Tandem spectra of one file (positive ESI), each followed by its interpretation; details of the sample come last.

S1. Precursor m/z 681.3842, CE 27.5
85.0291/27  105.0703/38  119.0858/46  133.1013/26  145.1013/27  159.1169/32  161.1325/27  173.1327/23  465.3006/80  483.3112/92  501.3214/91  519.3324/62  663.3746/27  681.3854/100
Ion C36H57O12+, likely [M+H]+ of C36H56O12; structure open.
Assigned peaks: 681.3854: C36H57O12+ (precursor); 663.3746: C36H55O11+; 519.3324: C30H47O7+; 501.3214: C30H45O6+; 483.3112: C30H43O5+; 173.1327: C13H17+; 161.1325: C12H17+; 159.1169: C12H15+; 145.1013: C11H13+; 133.1013: C10H13+; 119.0858: C9H11+; 105.0703: C8H9+; 85.0291: C4H5O2+

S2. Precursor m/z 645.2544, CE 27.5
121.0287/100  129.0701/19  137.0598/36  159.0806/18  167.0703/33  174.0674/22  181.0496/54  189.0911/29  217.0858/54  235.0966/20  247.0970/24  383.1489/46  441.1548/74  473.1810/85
Ion C33H41O13+, likely [M+H]+ of C33H40O13; structure open. Likely class: Furanoid lignans.
Assigned peaks: 473.1810: C25H29O9+; 441.1548: C24H25O8+; 383.1489: C22H23O6+; 247.0970: C14H15O4+; 235.0966: C13H15O4+; 217.0858: C13H13O3+; 189.0911: C12H13O2+; 181.0496: C9H9O4+; 174.0674: C11H10O2+•; 167.0703: C9H11O3+; 159.0806: C11H11O+; 137.0598: C8H9O2+; 129.0701: C10H9+; 121.0287: C7H5O2+
Candidates for C33H40O13 [M+H]+, with the chance of each: 0.09 COc1cc(C2OCC3C(c4cc(OC)c(OC(CO)C(O)c5ccc(OC)c(O)c5OC)c(OC)c4)OCC23)cc(OC)c1O; 0.08 COc1cc(C(O)C(CO)Oc2c(OC)cc(C3OCC4C(c5cc(OC)c(O)c(OC)c5)OCC34)cc2OC)cc(OC)c1O; 0.83 none of these

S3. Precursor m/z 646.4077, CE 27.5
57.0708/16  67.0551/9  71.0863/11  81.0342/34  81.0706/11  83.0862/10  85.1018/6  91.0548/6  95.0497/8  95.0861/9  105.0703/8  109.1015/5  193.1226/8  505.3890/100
The ion is C33H61NO9P+. Likely class: Glycerophospholipids.
Assigned peaks: 505.3890: C31H53O5+; 193.1226: C12H17O2+; 109.1015: C8H13+; 105.0703: C8H9+; 95.0861: C7H11+; 95.0497: C6H7O+; 91.0548: C7H7+; 85.1018: C6H13+; 83.0862: C6H11+; 81.0706: C6H9+; 81.0342: C5H5O+; 71.0863: C5H11+; 67.0551: C5H7+; 57.0708: C4H9+

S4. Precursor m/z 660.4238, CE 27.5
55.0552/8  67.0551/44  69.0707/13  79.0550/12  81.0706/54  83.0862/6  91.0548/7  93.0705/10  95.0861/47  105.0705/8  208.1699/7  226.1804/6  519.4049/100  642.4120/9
The ion is C34H63NO9P+. Likely class: Glycerophospholipids.
Assigned peaks: 519.4049: C32H55O5+; 226.1804: C13H24NO2+; 208.1699: C13H22NO+; 105.0705: C8H9+; 95.0861: C7H11+; 93.0705: C7H9+; 91.0548: C7H7+; 83.0862: C6H11+; 81.0706: C6H9+; 79.0550: C6H7+; 69.0707: C5H9+; 67.0551: C5H7+; 55.0552: C4H7+

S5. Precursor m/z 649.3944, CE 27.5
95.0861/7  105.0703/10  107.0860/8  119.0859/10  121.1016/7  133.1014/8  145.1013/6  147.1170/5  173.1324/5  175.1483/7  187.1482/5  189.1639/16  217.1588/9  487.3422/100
Ion C36H57O10+, likely [M+H]+ of C36H56O10; structure open. Likely class: Prenol lipids.
Assigned peaks: 487.3422: C30H47O5+; 217.1588: C15H21O+; 189.1639: C14H21+; 187.1482: C14H19+; 175.1483: C13H19+; 173.1324: C13H17+; 147.1170: C11H15+; 145.1013: C11H13+; 133.1014: C10H13+; 121.1016: C9H13+; 119.0859: C9H11+; 107.0860: C8H11+; 105.0703: C8H9+; 95.0861: C7H11+

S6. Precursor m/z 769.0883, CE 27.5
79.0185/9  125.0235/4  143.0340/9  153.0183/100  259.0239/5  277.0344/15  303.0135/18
The ion is C34H25O21+. Likely class: Tannins.
Assigned peaks: 277.0344: C13H9O7+; 259.0239: C13H7O6+; 153.0183: C7H5O4+; 143.0340: C6H7O4+; 125.0235: C6H5O3+; 79.0185: C5H3O+

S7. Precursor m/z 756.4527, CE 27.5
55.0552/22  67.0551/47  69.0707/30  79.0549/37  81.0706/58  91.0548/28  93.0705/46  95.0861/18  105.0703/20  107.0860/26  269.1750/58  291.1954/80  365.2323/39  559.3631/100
Ion C39H66NO13+, likely [M+NH4]+ of C39H62O13; structure open.
Assigned peaks: 559.3631: C33H51O7+; 365.2323: C21H33O5+; 291.1954: C18H27O3+; 269.1750: C15H25O4+; 107.0860: C8H11+; 105.0703: C8H9+; 95.0861: C7H11+; 93.0705: C7H9+; 91.0548: C7H7+; 81.0706: C6H9+; 79.0549: C6H7+; 69.0707: C5H9+; 67.0551: C5H7+; 55.0552: C4H7+

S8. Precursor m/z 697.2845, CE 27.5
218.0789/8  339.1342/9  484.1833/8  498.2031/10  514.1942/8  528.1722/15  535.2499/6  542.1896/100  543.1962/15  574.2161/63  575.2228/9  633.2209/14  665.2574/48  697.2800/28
Ion C36H42N4NaO9+, likely [M+Na]+ of C36H42N4O9; structure open.
Assigned peaks: 697.2800: C36H42N4NaO9+ (precursor); 665.2574: C35H38N4NaO8+; 574.2161: C29H33N3NaO8+; 542.1896: C28H29N3NaO7+; 514.1942: C27H29N3NaO6+; 498.2031: C29H28N3O5+; 339.1342: C19H19N2O4+; 218.0789: C10H13NNaO3+

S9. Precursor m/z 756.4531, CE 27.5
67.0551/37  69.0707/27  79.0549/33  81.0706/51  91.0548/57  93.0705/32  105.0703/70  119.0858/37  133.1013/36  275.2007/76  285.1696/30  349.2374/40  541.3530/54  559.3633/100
Ion C39H66NO13+, likely [M+NH4]+ of C39H62O13; structure open.
Assigned peaks: 559.3633: C33H51O7+; 349.2374: C21H33O4+; 285.1696: C15H25O5+; 275.2007: C18H27O2+; 133.1013: C10H13+; 119.0858: C9H11+; 105.0703: C8H9+; 93.0705: C7H9+; 91.0548: C7H7+; 81.0706: C6H9+; 79.0549: C6H7+; 69.0707: C5H9+; 67.0551: C5H7+

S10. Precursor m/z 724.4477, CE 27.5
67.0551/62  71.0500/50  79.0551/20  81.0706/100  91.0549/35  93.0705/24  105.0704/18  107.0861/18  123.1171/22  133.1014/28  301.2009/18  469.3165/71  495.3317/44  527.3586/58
Ion C35H66NO14+, likely [M+NH4]+ of C35H62O14; structure open.
Assigned peaks: 527.3586: C29H51O8+; 469.3165: C26H45O7+; 301.2009: C16H29O5+; 133.1014: C10H13+; 123.1171: C9H15+; 107.0861: C8H11+; 105.0704: C8H9+; 93.0705: C7H9+; 91.0549: C7H7+; 81.0706: C6H9+; 79.0551: C6H7+; 71.0500: C4H7O+; 67.0551: C5H7+

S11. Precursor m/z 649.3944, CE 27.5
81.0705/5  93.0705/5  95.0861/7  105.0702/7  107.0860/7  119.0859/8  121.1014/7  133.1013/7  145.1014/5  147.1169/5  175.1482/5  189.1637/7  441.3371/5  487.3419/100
Ion C36H57O10+, likely [M+H]+ of C36H56O10; structure open.
Assigned peaks: 487.3419: C30H47O5+; 441.3371: C29H45O3+; 189.1637: C14H21+; 175.1482: C13H19+; 147.1169: C11H15+; 145.1014: C11H13+; 133.1013: C10H13+; 121.1014: C9H13+; 119.0859: C9H11+; 107.0860: C8H11+; 105.0702: C8H9+; 95.0861: C7H11+; 93.0705: C7H9+; 81.0705: C6H9+

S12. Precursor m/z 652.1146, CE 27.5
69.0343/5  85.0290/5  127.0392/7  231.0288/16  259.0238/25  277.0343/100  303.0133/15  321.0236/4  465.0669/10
Ion C27H26NO18+, likely [M+NH4]+ of C27H22O18; structure open. Likely class: Tannins.
Assigned peaks: 465.0669: C20H17O13+; 277.0343: C13H9O7+; 259.0238: C13H7O6+; 231.0288: C12H7O5+; 127.0392: C6H7O3+; 85.0290: C4H5O2+; 69.0343: C4H5O+

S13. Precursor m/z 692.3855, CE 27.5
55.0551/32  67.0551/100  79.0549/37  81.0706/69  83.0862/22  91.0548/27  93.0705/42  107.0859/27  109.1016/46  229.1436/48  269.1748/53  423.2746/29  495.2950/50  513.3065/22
Ion C33H58NO14+, likely [M+NH4]+ of C33H54O14; structure open.
Assigned peaks: 513.3065: C27H45O9+; 495.2950: C27H43O8+; 423.2746: C24H39O6+; 269.1748: C15H25O4+; 229.1436: C12H21O4+; 109.1016: C8H13+; 107.0859: C8H11+; 93.0705: C7H9+; 91.0548: C7H7+; 83.0862: C6H11+; 81.0706: C6H9+; 79.0549: C6H7+; 67.0551: C5H7+; 55.0551: C4H7+

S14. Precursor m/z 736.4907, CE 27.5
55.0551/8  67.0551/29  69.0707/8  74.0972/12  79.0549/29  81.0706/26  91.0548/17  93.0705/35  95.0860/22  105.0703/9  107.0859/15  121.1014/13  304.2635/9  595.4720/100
PE 36:6, C41H70NO8P, [M+H]+; phosphatidylethanolamine by its class-specific fragments. Only the total of carbons and double bonds is known.
Assigned peaks: 595.4720: C39H63O4+; 304.2635: C20H34NO+; 121.1014: C9H13+; 107.0859: C8H11+; 105.0703: C8H9+; 95.0860: C7H11+; 93.0705: C7H9+; 91.0548: C7H7+; 81.0706: C6H9+; 79.0549: C6H7+; 74.0972: C4H12N+; 69.0707: C5H9+; 67.0551: C5H7+; 55.0551: C4H7+

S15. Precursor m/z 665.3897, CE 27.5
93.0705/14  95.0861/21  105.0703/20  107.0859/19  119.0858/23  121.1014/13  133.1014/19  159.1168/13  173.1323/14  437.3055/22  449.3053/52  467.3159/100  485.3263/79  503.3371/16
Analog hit: 3-O-beta-D-Glucopyranosylplatycodigenin | CC1(C)CCC2(C(=O)O)C(O)CC3(C)C(=CCC4C5(C)CC(O)C(OC6OC(CO)C(O)C(O)C6O)C(CO)(CO)C5CCC43C)C2C1 | [M+H]+ | delta -18.0106 | -H2O. That gives C36H57O11+. Most simply water lost: an anhydro form, or an in-source dehydration ion of the same compound, position undetermined. Treat the relationship as a lead only.
Assigned peaks: 503.3371: C30H47O6+; 485.3263: C30H45O5+; 467.3159: C30H43O4+; 437.3055: C29H41O3+; 173.1323: C13H17+; 159.1168: C12H15+; 133.1014: C10H13+; 121.1014: C9H13+; 119.0858: C9H11+; 107.0859: C8H11+; 105.0703: C8H9+; 95.0861: C7H11+; 93.0705: C7H9+

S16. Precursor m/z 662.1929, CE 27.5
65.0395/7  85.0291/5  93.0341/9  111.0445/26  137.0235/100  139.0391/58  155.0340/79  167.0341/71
Ion C27H36NO18+, likely [M+NH4]+ of C27H32O18; structure open.
Assigned peaks: 167.0341: C8H7O4+; 155.0340: C7H7O4+; 139.0391: C7H7O3+; 137.0235: C7H5O3+; 111.0445: C6H7O2+; 93.0341: C6H5O+; 85.0291: C4H5O2+; 65.0395: C5H5+

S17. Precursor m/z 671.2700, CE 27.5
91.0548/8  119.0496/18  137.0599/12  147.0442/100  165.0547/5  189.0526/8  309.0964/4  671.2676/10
The ion is C35H43O13+.
Assigned peaks: 671.2676: C35H43O13+ (precursor); 309.0964: C15H17O7+; 165.0547: C9H9O3+; 147.0442: C9H7O2+; 137.0599: C8H9O2+; 119.0496: C8H7O+; 91.0548: C7H7+

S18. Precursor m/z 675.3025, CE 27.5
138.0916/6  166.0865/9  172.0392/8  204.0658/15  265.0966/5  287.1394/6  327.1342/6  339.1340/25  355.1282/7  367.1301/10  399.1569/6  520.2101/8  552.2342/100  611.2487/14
Ion C36H43N4O9+, likely [M+H]+ of C36H42N4O9; structure open.
Assigned peaks: 552.2342: C29H34N3O8+; 399.1569: C21H23N2O6+; 367.1301: C20H19N2O5+; 339.1340: C19H19N2O4+; 327.1342: C18H19N2O4+; 287.1394: C16H19N2O3+; 204.0658: C11H10NO3+; 172.0392: C10H6NO2+; 166.0865: C9H12NO2+; 138.0916: C8H12NO+

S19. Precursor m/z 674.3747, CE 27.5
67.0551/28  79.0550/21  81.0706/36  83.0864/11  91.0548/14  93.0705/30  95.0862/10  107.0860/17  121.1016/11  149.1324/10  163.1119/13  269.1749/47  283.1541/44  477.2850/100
Ion C33H56NO13+, likely [M+NH4]+ of C33H52O13; structure open.
Assigned peaks: 477.2850: C27H41O7+; 283.1541: C15H23O5+; 269.1749: C15H25O4+; 163.1119: C11H15O+; 149.1324: C11H17+; 121.1016: C9H13+; 107.0860: C8H11+; 95.0862: C7H11+; 93.0705: C7H9+; 91.0548: C7H7+; 83.0864: C6H11+; 81.0706: C6H9+; 79.0550: C6H7+; 67.0551: C5H7+

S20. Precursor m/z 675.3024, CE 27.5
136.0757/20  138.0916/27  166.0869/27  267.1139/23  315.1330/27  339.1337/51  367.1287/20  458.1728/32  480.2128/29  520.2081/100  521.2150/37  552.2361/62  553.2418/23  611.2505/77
Ion C36H43N4O9+, likely [M+H]+ of C36H42N4O9; structure open.
Assigned peaks: 611.2505: C34H35N4O7+; 520.2081: C28H30N3O7+; 480.2128: C26H30N3O6+; 458.1728: C26H24N3O5+; 367.1287: C20H19N2O5+; 339.1337: C19H19N2O4+; 267.1139: C16H15N2O2+; 166.0869: C9H12NO2+; 138.0916: C8H12NO+; 136.0757: C8H10NO+

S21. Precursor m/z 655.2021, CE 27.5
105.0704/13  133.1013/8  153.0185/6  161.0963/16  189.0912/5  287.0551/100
Best ion formula, uncertain: C33H35O14+.
Assigned peaks: 287.0551: C15H11O6+; 189.0912: C12H13O2+; 161.0963: C11H13O+; 153.0185: C7H5O4+; 133.1013: C10H13+; 105.0704: C8H9+

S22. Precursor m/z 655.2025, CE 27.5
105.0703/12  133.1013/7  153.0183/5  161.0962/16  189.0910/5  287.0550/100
Best ion formula, uncertain: C33H35O14+.
Assigned peaks: 287.0550: C15H11O6+; 189.0910: C12H13O2+; 161.0962: C11H13O+; 153.0183: C7H5O4+; 133.1013: C10H13+; 105.0703: C8H9+

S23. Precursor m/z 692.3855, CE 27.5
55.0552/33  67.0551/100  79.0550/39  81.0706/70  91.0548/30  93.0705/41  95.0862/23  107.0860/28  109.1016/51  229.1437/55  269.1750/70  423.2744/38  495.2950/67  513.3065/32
Ion C33H58NO14+, likely [M+NH4]+ of C33H54O14; structure open.
Assigned peaks: 513.3065: C27H45O9+; 495.2950: C27H43O8+; 423.2744: C24H39O6+; 269.1750: C15H25O4+; 229.1437: C12H21O4+; 109.1016: C8H13+; 107.0860: C8H11+; 95.0862: C7H11+; 93.0705: C7H9+; 91.0548: C7H7+; 81.0706: C6H9+; 79.0550: C6H7+; 67.0551: C5H7+; 55.0552: C4H7+

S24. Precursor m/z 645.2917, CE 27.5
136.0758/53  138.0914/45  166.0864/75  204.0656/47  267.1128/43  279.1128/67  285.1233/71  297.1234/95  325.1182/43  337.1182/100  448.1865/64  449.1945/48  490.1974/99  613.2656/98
Ion C35H41N4O8+, likely [M+H]+ of C35H40N4O8; structure open. Likely class: Tetrapyrroles and derivatives.
Assigned peaks: 613.2656: C34H37N4O7+; 490.1974: C27H28N3O6+; 449.1945: C25H27N3O5+•; 448.1865: C25H26N3O5+; 337.1182: C19H17N2O4+; 325.1182: C18H17N2O4+; 297.1234: C17H17N2O3+; 285.1233: C16H17N2O3+; 279.1128: C17H15N2O2+; 267.1128: C16H15N2O2+; 204.0656: C11H10NO3+; 166.0864: C9H12NO2+; 138.0914: C8H12NO+; 136.0758: C8H10NO+
Candidates for C35H40N4O8 [M+H]+, with the chance of each: 0.43 C=CC1=C(C)C(Cc2[nH]c(C3c4[nH]c(Cc5[nH]c(C=O)c(C)c5CCO)c(C)c4C(=O)C3C(=O)OC)c(CCC(=O)O)c2C)NC1=O; 0.57 none of these

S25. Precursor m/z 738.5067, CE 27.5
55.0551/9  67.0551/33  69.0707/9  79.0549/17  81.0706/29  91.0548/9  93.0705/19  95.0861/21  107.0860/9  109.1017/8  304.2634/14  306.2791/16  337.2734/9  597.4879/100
Level 3: PE 36:5 | C41H72NO8P | [M+H]+.
Assigned peaks: 597.4879: C39H65O4+; 337.2734: C21H37O3+; 306.2791: C20H36NO+; 304.2634: C20H34NO+; 109.1017: C8H13+; 107.0860: C8H11+; 95.0861: C7H11+; 93.0705: C7H9+; 91.0548: C7H7+; 81.0706: C6H9+; 79.0549: C6H7+; 69.0707: C5H9+; 67.0551: C5H7+; 55.0551: C4H7+

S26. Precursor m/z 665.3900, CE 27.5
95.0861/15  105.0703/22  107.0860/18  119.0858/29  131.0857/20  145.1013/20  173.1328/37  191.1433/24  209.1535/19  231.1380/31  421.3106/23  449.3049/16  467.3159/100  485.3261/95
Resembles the [M+H]+ spectrum of 3-O-beta-D-Glucopyranosylplatycodigenin (CC1(C)CCC2(C(=O)O)C(O)CC3(C)C(=CCC4C5(C)CC(O)C(OC6OC(CO)C(O)C(O)C6O)C(CO)(CO)C5CCC43C)C2C1, m/z 683.4001); the precursor differs by -H2O. Ion formula C36H57O11+. Likely change: water lost: an anhydro form, or an in-source dehydration ion of the same compound. The scaffold is a hypothesis.
Assigned peaks: 485.3261: C30H45O5+; 467.3159: C30H43O4+; 421.3106: C29H41O2+; 173.1328: C13H17+; 145.1013: C11H13+; 131.0857: C10H11+; 119.0858: C9H11+; 107.0860: C8H11+; 105.0703: C8H9+; 95.0861: C7H11+

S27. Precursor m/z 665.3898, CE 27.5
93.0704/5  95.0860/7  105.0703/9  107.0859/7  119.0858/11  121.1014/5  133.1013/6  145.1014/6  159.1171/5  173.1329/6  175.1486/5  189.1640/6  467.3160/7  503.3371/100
The ion is C36H57O11+.
Assigned peaks: 503.3371: C30H47O6+; 467.3160: C30H43O4+; 189.1640: C14H21+; 175.1486: C13H19+; 173.1329: C13H17+; 159.1171: C12H15+; 145.1014: C11H13+; 133.1013: C10H13+; 121.1014: C9H13+; 119.0858: C9H11+; 107.0859: C8H11+; 105.0703: C8H9+; 95.0860: C7H11+; 93.0704: C7H9+

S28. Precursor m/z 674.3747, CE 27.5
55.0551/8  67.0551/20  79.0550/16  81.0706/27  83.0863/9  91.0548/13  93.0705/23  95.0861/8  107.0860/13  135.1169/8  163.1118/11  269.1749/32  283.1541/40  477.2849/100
Ion C33H56NO13+, likely [M+NH4]+ of C33H52O13; structure open.
Assigned peaks: 477.2849: C27H41O7+; 283.1541: C15H23O5+; 269.1749: C15H25O4+; 163.1118: C11H15O+; 135.1169: C10H15+; 107.0860: C8H11+; 95.0861: C7H11+; 93.0705: C7H9+; 91.0548: C7H7+; 83.0863: C6H11+; 81.0706: C6H9+; 79.0550: C6H7+; 67.0551: C5H7+; 55.0551: C4H7+

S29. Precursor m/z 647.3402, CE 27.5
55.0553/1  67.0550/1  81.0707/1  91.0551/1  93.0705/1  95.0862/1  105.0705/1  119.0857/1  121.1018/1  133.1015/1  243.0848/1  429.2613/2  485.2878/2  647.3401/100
Ion C33H52NaO11+, likely [M+Na]+ of C33H52O11; structure open.
Assigned peaks: 647.3401: C33H52NaO11+ (precursor); 485.2878: C27H42NaO6+; 429.2613: C24H38NaO5+; 243.0848: C9H16NaO6+; 133.1015: C10H13+; 121.1018: C9H13+; 119.0857: C9H11+; 105.0705: C8H9+; 95.0862: C7H11+; 93.0705: C7H9+; 91.0551: C7H7+; 81.0707: C6H9+; 67.0550: C5H7+; 55.0553: C4H7+

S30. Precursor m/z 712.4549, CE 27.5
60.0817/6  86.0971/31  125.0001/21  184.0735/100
The ion is C38H67NO9P+.
Assigned peaks: 184.0735: C5H15NO4P+; 125.0001: C2H6O4P+; 86.0971: C5H12N+; 60.0817: C3H10N+

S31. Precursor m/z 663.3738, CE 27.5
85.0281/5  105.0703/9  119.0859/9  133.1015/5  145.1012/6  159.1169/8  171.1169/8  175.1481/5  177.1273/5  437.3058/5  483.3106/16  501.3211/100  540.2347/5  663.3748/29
Ion C36H55O11+, likely [M+H]+ of C36H54O11; structure open.
Assigned peaks: 663.3748: C36H55O11+ (precursor); 501.3211: C30H45O6+; 483.3106: C30H43O5+; 437.3058: C29H41O3+; 177.1273: C12H17O+; 175.1481: C13H19+; 171.1169: C13H15+; 159.1169: C12H15+; 145.1012: C11H13+; 133.1015: C10H13+; 119.0859: C9H11+; 105.0703: C8H9+; 85.0281: C4H5O2+

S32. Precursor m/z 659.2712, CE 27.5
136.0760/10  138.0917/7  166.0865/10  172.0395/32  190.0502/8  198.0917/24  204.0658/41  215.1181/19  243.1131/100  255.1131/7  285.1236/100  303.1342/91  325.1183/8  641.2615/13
Ion C35H39N4O9+, likely [M+H]+ of C35H38N4O9; structure open. Likely class: Tetrapyrroles and derivatives.
Assigned peaks: 641.2615: C35H37N4O8+; 325.1183: C18H17N2O4+; 303.1342: C16H19N2O4+; 285.1236: C16H17N2O3+; 255.1131: C15H15N2O2+; 243.1131: C14H15N2O2+; 215.1181: C13H15N2O+; 204.0658: C11H10NO3+; 198.0917: C13H12NO+; 190.0502: C10H8NO3+; 172.0395: C10H6NO2+; 166.0865: C9H12NO2+; 138.0917: C8H12NO+; 136.0760: C8H10NO+
Candidates for C35H38N4O9 [M+H]+, with the chance of each: 0.10 COC(=O)C1C(=O)c2c([nH]c(Cc3[nH]c(C=O)c(C)c3CCO)c2C)C1c1[nH]c(C=C2NC(=O)C(C3CO3)=C2C)c(C)c1CCC(=O)O (in silico); 0.90 none of these

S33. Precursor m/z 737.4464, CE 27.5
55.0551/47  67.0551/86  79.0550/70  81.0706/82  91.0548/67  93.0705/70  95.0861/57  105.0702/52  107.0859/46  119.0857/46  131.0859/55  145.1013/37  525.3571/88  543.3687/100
The ion is C40H65O12+.
Assigned peaks: 543.3687: C33H51O6+; 525.3571: C33H49O5+; 145.1013: C11H13+; 131.0859: C10H11+; 119.0857: C9H11+; 107.0859: C8H11+; 105.0702: C8H9+; 95.0861: C7H11+; 93.0705: C7H9+; 91.0548: C7H7+; 81.0706: C6H9+; 79.0550: C6H7+; 67.0551: C5H7+; 55.0551: C4H7+

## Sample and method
Organism listed for the study: Punica granatum
Instrument: Q Exactive
Dataset: Reference metabolome of Punica granatum, several tissues, redundant spectra removed
